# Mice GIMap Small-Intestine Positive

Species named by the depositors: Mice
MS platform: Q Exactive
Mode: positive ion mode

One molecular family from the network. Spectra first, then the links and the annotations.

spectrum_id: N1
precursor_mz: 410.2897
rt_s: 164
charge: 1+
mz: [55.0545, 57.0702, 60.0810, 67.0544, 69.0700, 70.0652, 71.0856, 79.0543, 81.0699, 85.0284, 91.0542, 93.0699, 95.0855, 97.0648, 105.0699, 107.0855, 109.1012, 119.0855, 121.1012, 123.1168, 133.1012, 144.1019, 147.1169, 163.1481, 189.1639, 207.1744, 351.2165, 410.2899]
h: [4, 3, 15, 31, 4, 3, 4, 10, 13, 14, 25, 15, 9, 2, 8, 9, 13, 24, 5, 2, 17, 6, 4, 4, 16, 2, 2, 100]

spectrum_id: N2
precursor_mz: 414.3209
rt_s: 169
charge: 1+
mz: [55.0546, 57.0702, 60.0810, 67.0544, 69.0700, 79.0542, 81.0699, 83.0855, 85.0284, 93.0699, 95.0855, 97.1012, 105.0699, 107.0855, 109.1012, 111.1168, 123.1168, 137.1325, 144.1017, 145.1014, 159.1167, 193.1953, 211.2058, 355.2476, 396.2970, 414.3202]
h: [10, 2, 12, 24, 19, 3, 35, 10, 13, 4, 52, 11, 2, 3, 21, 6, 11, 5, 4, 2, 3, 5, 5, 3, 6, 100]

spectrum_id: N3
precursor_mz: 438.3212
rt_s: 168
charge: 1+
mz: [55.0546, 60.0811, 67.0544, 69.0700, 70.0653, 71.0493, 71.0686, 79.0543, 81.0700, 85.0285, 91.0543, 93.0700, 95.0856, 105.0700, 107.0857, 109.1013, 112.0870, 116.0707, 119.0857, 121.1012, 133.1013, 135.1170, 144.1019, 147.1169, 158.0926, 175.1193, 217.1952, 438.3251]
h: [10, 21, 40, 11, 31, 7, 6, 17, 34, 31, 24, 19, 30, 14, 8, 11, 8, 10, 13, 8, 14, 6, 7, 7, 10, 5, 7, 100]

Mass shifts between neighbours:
N3 vs N1: delta m/z 28.0315, +C2H4
N2 vs N1: delta m/z 4.0312, +H4

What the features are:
N1: Lipid: CAR 16:3;O (C23H39NO5, [M+H]+). Only the carbons, unsaturation and extra oxygens of the chain are known.
N3: [M+H]+ of CAR 18:3;O, C25H43NO5 (rule-based lipid annotation).
N2: Composition C23H44NO5+; not identified further.
